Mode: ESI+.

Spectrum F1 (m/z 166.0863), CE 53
[(120.081,100) (C8H10N+ phenylalanine immonium) / (103.054,32) (C8H7+ (CH5NO2 lost)) / (92.006,12) / (92.000,10) / (95.049,10) (C6H7O+ (C3H5NO lost)) / (91.054,5) (C7H7+ benzyl/tropylium)]
Result: C9H11NO2, seen as [M+H]+; assigned to Phenylalanine, NC(Cc1ccccc1)C(=O)O. (p = 0.94). RT 31.2 min.
Structure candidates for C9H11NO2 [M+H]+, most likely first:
  Phenylalanine, NC(Cc1ccccc1)C(=O)O (94%)
  something else (6%)

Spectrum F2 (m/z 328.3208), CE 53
[(328.321,100) (C20H42NO2+ (precursor)) / (72.081,95) (C4H10N+) / (90.092,23) (C4H12NO+) / (283.264,19) (C18H35O2+ (C2H7N lost)) / (70.066,18) (C4H8N+) / (57.070,9) (C4H9+) / (294.102,8) / (299.732,7) / (71.086,7) (C5H11+) / (58.049,6) / (52.935,6)]
Result: Ion C20H42NO2+, likely [M+H]+ of C20H41NO2; structure open. Likely class: Fatty Acyls. (p = 0.96). RT 31.2 min.
Structure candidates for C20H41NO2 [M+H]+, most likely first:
  2-(dimethylamino)ethyl hexadecanoate, CCCCCCCCCCCCCCCC(=O)OCCN(C)C (16%)
  1-(dimethylamino)ethyl hexadecanoate, CCCCCCCCCCCCCCCC(=O)OC(C)N(C)C (9%)
  something else (75%)

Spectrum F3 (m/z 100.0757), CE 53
[(87.068,100) / (61.040,81) / (72.045,39) (C3H6NO+ (C2H4 lost)) / (91.999,11) / (58.065,11) (C3H8N+ (C2H2O lost)) / (92.006,11) / (70.065,10) (C4H8N+ (CH2O lost)) / (86.060,6) (C4H8NO+ (CH2 lost)) / (60.045,6) (C2H6NO+ (C3H4 lost))]
Result: Ion formula C5H10NO+; adduct and structure open. (p = 0.90). RT 31.2 min.

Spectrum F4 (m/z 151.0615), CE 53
[(151.062,100) (C6H7N4O+ (precursor)) / (110.035,10) (C4H4N3O+ (C2H3N lost)) / (55.029,6) (C2H3N2+ (C4H4N2O lost)) / (133.051,5) (C6H5N4+ (H2O lost)) / (82.040,5) (C3H4N3+ (C3H3NO lost)) / (94.040,5) (C4H4N3+ (C2H3NO lost)) / (124.051,4) (C5H6N3O+ (HCN lost)) / (69.045,3) (C3H5N2+ (C3H2N2O lost)) / (106.040,2) (C5H4N3+ (CH3NO lost)) / (81.045,2) (C4H5N2+ (C2H2N2O lost)) / (79.029,2) (C4H3N2+ (C2H4N2O lost)) / (92.003,1) / (96.056,1) (C4H6N3+ (C2HNO lost)) / (59.010,1)]
Result: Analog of Hypoxanthine (O=c1[nH]cnc2[nH]cnc12); mass difference +14.0157, +CH2. Formula C6H6N4O, [M+H]+. The scaffold is a hypothesis. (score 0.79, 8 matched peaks). RT 30.7 min.

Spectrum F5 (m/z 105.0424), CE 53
[(64.016,100) (C2H3NNa+ (C2H3N lost)) / (60.081,45) / (59.069,43)]
Result: Ion formula C4H6N2Na+; adduct and structure open. This ion alone may not settle the call. (p = 0.92). RT 31.3 min.

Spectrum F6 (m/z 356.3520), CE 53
[(356.352,100) (C22H46NO2+ (precursor)) / (72.081,67) (C4H10N+) / (311.294,20) (C20H39O2+ (C2H7N lost)) / (70.065,19) (C4H8N+) / (90.091,16) (C4H12NO+) / (72.078,12) / (284.099,10) / (54.031,9)]
Result: Ion formula C22H46NO2+; adduct and structure open. (p = 0.95). RT 31.1 min.

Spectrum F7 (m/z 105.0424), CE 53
[(64.016,100) (C2H3NNa+ (C2H3N lost)) / (59.069,34) / (94.110,18)]
Result: Ion formula C4H6N2Na+; adduct and structure open. This ion alone may not settle the call. (p = 0.97). RT 30.9 min.

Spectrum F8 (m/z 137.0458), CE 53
[(137.046,100) (C5H5N4O+ (precursor)) / (119.036,19) (C5H3N4+ (H2O lost)) / (110.035,11) (C4H4N3O+ (HCN lost)) / (82.040,7) (C3H4N3+ (C2HNO lost)) / (97.980,5) / (92.003,5) / (94.040,5) (C4H4N3+ (HNCO lost))]
Result: Ion C5H5N4O+, likely [M+H]+ of C5H4N4O; structure open. (p = 0.98). RT 30.9 min.
Structure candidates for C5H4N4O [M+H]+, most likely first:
  Hypoxanthine, Oc1ncnc2nc[nH]c12 (33%)
  Allopurinol, Oc1ncnc2n[nH]cc12 (4%)
  something else (63%)

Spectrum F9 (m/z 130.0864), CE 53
[(88.039,100) (C3H6NO2+ (C3H6 lost)) / (71.013,82) (C3H3O2+ (C3H9N lost)) / (85.040,8) / (84.081,6) (C5H10N+ (CH2O2 lost)) / (57.070,4) (C4H9+ (C2H3NO2 lost)) / (70.029,4) / (74.097,3) / (130.087,3) (C6H12NO2+ (precursor))]
Result: Ion C6H12NO2+, likely [M+H]+ of C6H11NO2; structure open. (p = 0.95). RT 30.5 min.
Structure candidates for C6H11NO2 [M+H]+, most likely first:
  CC(C)NC(=O)C=CO (in silico) (9%)
  3-propoxyprop-2-enamide, CCCOC=CC(N)=O (3%)
  3-hydroxy-N-propylprop-2-enamide, CCCNC(=O)C=CO (3%)
  something else (85%)

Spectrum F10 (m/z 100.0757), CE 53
[(87.068,100) / (61.040,79) / (72.045,33) (C3H6NO+ (C2H4 lost)) / (61.029,12) / (92.000,11) / (58.065,8) (C3H8N+ (C2H2O lost)) / (86.060,7) (C4H8NO+ (CH2 lost)) / (92.005,7) / (70.066,6) (C4H8N+ (CH2O lost)) / (56.050,5) (C3H6N+ (C2H4O lost)) / (91.864,5)]
Result: Ion formula C5H10NO+; adduct and structure open. (p = 0.90). RT 30.8 min.

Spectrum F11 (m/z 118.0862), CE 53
[(52.019,100) (C3H2N+ (C2H10O2 lost)) / (79.029,52) / (74.060,33) (C3H8NO+ (C2H4O lost)) / (56.050,26) (C3H6N+ (C2H6O2 lost)) / (92.002,22) / (71.912,19) / (98.007,16)]
Result: Ion formula C5H12NO2+; adduct and structure open. (p = 0.99). RT 30.8 min.

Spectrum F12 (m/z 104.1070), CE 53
[(58.066,100) (C3H8N+ (C2H6O lost)) / (104.107,48) (C5H14NO+ (precursor)) / (60.081,18) (C3H10N+ (C2H4O lost)) / (92.000,4) / (87.044,3) / (92.005,3)]
Result: Ion formula C5H14NO+; adduct and structure open. (p = 1.00). RT 30.7 min.

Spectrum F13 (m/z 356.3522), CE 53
[(356.352,100) (C22H46NO2+ (precursor)) / (72.081,86) (C4H10N+) / (311.294,20) / (90.092,19) (C4H12NO+) / (92.005,15) / (70.065,14) (C4H8N+) / (57.070,13) (C4H9+) / (67.054,11) (C5H7+) / (130.886,11) / (268.209,11) / (261.778,10) / (85.884,9) / (73.074,9) / (59.057,9)]
Result: Ion C22H46NO2+, likely [M+H]+ of C22H45NO2; structure open. (p = 0.95). RT 30.7 min.
Structure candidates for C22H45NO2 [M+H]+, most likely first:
  2-(dimethylamino)ethyl octadecanoate, CCCCCCCCCCCCCCCCCC(=O)OCCN(C)C (28%)
  1-(dimethylamino)ethyl octadecanoate, CCCCCCCCCCCCCCCCCC(=O)OC(C)N(C)C (4%)
  something else (68%)

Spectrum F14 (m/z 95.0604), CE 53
[(54.034,100) (C3H4N+ (C2H3N lost)) / (55.042,2)]
Result: Ion formula C5H7N2+; adduct and structure open. (p = 1.00). RT 30.5 min.

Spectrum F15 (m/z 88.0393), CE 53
[(71.013,100) (C3H3O2+ (NH3 lost)) / (88.039,25) (C3H6NO2+ (precursor)) / (70.065,16) / (70.029,7) (C3H4NO+ (H2O lost))]
Result: Ion formula C3H6NO2+; adduct and structure open. (p = 1.00). RT 30.7 min.

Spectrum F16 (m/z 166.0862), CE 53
[(120.081,100) (C8H10N+ phenylalanine immonium) / (103.054,36) (C8H7+ (CH5NO2 lost)) / (92.003,19) / (95.050,14) (C6H7O+ (C3H5NO lost)) / (166.084,10) / (91.055,9) (C7H7+ benzyl/tropylium) / (128.865,6)]
Result: C9H11NO2, seen as [M+H]+; assigned to Phenylalanine, NC(Cc1ccccc1)C(=O)O. (p = 0.93). RT 30.8 min.
Structure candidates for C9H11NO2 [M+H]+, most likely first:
  Phenylalanine, NC(Cc1ccccc1)C(=O)O (93%)
  something else (7%)

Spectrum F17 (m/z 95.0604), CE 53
[(54.034,100) (C3H4N+ (C2H3N lost)) / (55.042,3)]
Result: Ion formula C5H7N2+; adduct and structure open. (p = 1.00). RT 31.3 min.

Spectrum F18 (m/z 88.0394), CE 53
[(71.013,100) (C3H3O2+ (NH3 lost)) / (88.039,30) (C3H6NO2+ (precursor)) / (70.065,17) / (70.029,4) (C3H4NO+ (H2O lost)) / (65.970,3) / (71.060,2)]
Result: Ion formula C3H6NO2+; adduct and structure open. (p = 1.00). RT 31.0 min.

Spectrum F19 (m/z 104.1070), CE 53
[(58.066,100) (C3H8N+ (C2H6O lost)) / (104.107,46) (C5H14NO+ (precursor)) / (60.081,15) (C3H10N+ (C2H4O lost)) / (87.044,4)]
Result: Ion formula C5H14NO+; adduct and structure open. (p = 1.00). RT 31.0 min.

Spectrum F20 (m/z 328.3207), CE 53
[(328.321,100) (C20H42NO2+ (precursor)) / (72.081,90) (C4H10N+) / (283.263,21) (C18H35O2+ (C2H7N lost)) / (90.092,16) (C4H12NO+) / (57.070,10) (C4H9+) / (70.065,9) (C4H8N+) / (255.872,8) / (171.996,6) / (63.037,6)]
Result: Ion C20H42NO2+, likely [M+H]+ of C20H41NO2; structure open. (p = 0.97). RT 30.8 min.
Structure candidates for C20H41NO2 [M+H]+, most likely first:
  2-(dimethylamino)ethyl hexadecanoate, CCCCCCCCCCCCCCCC(=O)OCCN(C)C (16%)
  1-(dimethylamino)ethyl hexadecanoate, CCCCCCCCCCCCCCCC(=O)OC(C)N(C)C (9%)
  something else (75%)

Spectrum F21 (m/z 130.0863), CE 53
[(88.039,100) (C3H6NO2+ (C3H6 lost)) / (71.013,78) (C3H3O2+ (C3H9N lost)) / (85.040,8) / (57.070,7) (C4H9+ (C2H3NO2 lost)) / (84.081,5) (C5H10N+ (CH2O2 lost)) / (74.097,4) (C4H12N+ (C2O2 lost)) / (70.029,3)]
Result: Ion C6H12NO2+, likely [M+H]+ of C6H11NO2; structure open. (p = 0.95). RT 31.3 min.
Structure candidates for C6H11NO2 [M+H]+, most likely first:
  CC(C)NC(=O)C=CO (in silico) (9%)
  3-propoxyprop-2-enamide, CCCOC=CC(N)=O (3%)
  3-hydroxy-N-propylprop-2-enamide, CCCNC(=O)C=CO (3%)
  something else (85%)

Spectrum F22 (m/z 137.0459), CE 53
[(137.046,100) (C5H5N4O+ (precursor)) / (119.036,18) (C5H3N4+ (H2O lost)) / (110.035,14) (C4H4N3O+ (HCN lost)) / (55.029,6) (C2H3N2+ (C3H2N2O lost)) / (125.849,6) / (94.040,5) (C4H4N3+ (HNCO lost)) / (84.048,4) / (100.055,4) / (60.984,4)]
Result: Ion C5H5N4O+, likely [M+H]+ of C5H4N4O; structure open. (p = 0.97). RT 30.5 min.
Structure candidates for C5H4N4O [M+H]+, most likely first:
  Hypoxanthine, Oc1ncnc2nc[nH]c12 (49%)
  Allopurinol, Oc1ncnc2n[nH]cc12 (12%)
  3-hydroxyimidazo[4,5-d]pyridazine, On1cnc2cnncc21 (6%)
  something else (33%)

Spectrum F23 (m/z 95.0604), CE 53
[(54.034,100) (C3H4N+ (C2H3N lost)) / (55.042,2)]
Result: Ion formula C5H7N2+; adduct and structure open. (p = 1.00). RT 30.9 min.

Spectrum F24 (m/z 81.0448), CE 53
[(54.034,100) (C3H4N+ (HCN lost)) / (81.045,66) (C4H5N2+ (precursor)) / (53.998,45) / (67.029,3)]
Result: Ion C4H5N2+, likely [M+H]+ of C4H4N2; structure open. (p = 0.90). RT 30.9 min.
Structure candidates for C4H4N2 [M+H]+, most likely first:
  Pyrimidine, c1cncnc1 (30%)
  Pyrazine, c1cnccn1 (17%)
  Succinonitrile, N#CCCC#N (9%)
  Pyridazine, c1ccnnc1 (8%)
  cyclobut-3-ene-1,2-diimine, N=c1ccc1=N (6%)
  something else (30%)

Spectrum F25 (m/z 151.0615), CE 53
[(151.062,100) (C6H7N4O+ (precursor)) / (110.035,15) (C4H4N3O+ (C2H3N lost)) / (55.029,7) (C2H3N2+ (C4H4N2O lost)) / (94.040,5) (C4H4N3+ (C2H3NO lost)) / (82.040,4) (C3H4N3+ (C3H3NO lost)) / (133.050,4) (C6H5N4+ (H2O lost)) / (106.040,3) (C5H4N3+ (CH3NO lost)) / (67.029,3) (C3H3N2+ (C3H4N2O lost)) / (81.045,2) (C4H5N2+ (C2H2N2O lost)) / (124.051,2) (C5H6N3O+ (HCN lost)) / (92.003,2) / (79.029,2) (C4H3N2+ (C2H4N2O lost)) / (96.055,2) (C4H6N3+ (C2HNO lost)) / (87.004,1)]
Result: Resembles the [M+H]+ spectrum of Hypoxanthine (O=c1[nH]cnc2[nH]cnc12, m/z 137.0458); the precursor differs by +CH2. So [M+H]+ of C6H6N4O. The formula is firmer than the structure. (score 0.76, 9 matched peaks). RT 31.1 min.

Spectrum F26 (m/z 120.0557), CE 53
[(52.019,100) (C3H2N+ (C3H4N2 lost)) / (79.029,53) (C4H3N2+ (C2H3N lost)) / (74.060,25) / (103.054,23) / (56.050,23) / (62.932,17) / (61.909,14)]
Result: Ion formula C6H6N3+; adduct and structure open. (p = 0.99). RT 31.1 min.

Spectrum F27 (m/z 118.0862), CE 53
[(52.019,100) (C3H2N+ (C2H10O2 lost)) / (79.029,58) / (56.050,29) (C3H6N+ (C2H6O2 lost)) / (104.875,20) / (92.006,19)]
Result: Ion formula C5H12NO2+; adduct and structure open. (p = 0.99). RT 31.4 min.

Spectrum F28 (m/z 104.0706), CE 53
[(58.066,100) (C3H8N+ (CH2O2 lost)) / (60.081,18) (C3H10N+ (CO2 lost)) / (104.071,18) (C4H10NO2+ (precursor)) / (87.044,3) / (72.081,2)]
Result: Ion C4H10NO2+, likely [M+H]+ of C4H9NO2; structure open. Likely class: Carboxylic acids and derivatives. (p = 0.98). RT 31.3 min.
Structure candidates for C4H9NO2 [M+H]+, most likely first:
  2-aminobutyric acid, CCC(N)C(=O)O (14%)
  something else (86%)

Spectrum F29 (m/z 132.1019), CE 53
[(86.097,100) (C5H12N+ (CH2O2 lost)) / (90.055,5) (C3H8NO2+ (C3H6 lost)) / (87.044,4) (C4H7O2+ (C2H7N lost)) / (69.070,4) (C5H9+ (CH5NO2 lost))]
Result: Ion C6H14NO2+, likely [M+H]+ of C6H13NO2; structure open. (p = 0.99). RT 30.6 min.
Structure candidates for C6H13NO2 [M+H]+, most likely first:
  2-(propylamino)propanoic acid, CCCNC(C)C(=O)O (10%)
  Leucine, CC(C)CC(N)C(=O)O (9%)
  something else (81%)

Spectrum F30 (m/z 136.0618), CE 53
[(136.062,100) (C5H6N5+ (precursor)) / (119.036,21) (C5H3N4+ (NH3 lost)) / (83.044,6) / (57.033,5)]
Result: Ion formula C5H6N5+; adduct and structure open. (p = 1.00). RT 31.2 min.

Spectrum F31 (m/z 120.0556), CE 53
[(52.019,100) (C3H2N+ (C3H4N2 lost)) / (79.029,50) (C4H3N2+ (C2H3N lost)) / (56.050,40) / (74.060,34) / (100.039,21) / (95.873,19)]
Result: Ion formula C6H6N3+; adduct and structure open. (p = 0.99). RT 30.7 min.

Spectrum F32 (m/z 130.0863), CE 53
[(88.039,100) (C3H6NO2+ (C3H6 lost)) / (71.013,75) (C3H3O2+ (C3H9N lost)) / (85.040,5) / (74.096,5) (C4H12N+ (C2O2 lost)) / (84.081,4) (C5H10N+ (CH2O2 lost)) / (57.070,4) (C4H9+ (C2H3NO2 lost)) / (70.029,3)]
Result: Ion C6H12NO2+, likely [M+H]+ of C6H11NO2; structure open. (p = 0.95). RT 30.9 min.
Structure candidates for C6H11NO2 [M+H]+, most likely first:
  CC(C)NC(=O)C=CO (in silico) (9%)
  3-propoxyprop-2-enamide, CCCOC=CC(N)=O (3%)
  3-hydroxy-N-propylprop-2-enamide, CCCNC(=O)C=CO (3%)
  something else (85%)

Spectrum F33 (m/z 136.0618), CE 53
[(136.062,100) (C5H6N5+ (precursor)) / (119.035,26) (C5H3N4+ (NH3 lost)) / (67.029,7) (C3H3N2+ (C2H3N3 lost)) / (86.917,7)]
Result: Ion formula C5H6N5+; adduct and structure open. (p = 1.00). RT 30.8 min.

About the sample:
MS platform: Thermo Q Exactive Orbitrap
Run type: pooled QC
Sample metadata: chromatography: HILIC; Merck SeQuant ZIC-HILIC (150 x 2.1 mm, 5 µm); sample source: Quality Control; treatment group: Quality Control
Project: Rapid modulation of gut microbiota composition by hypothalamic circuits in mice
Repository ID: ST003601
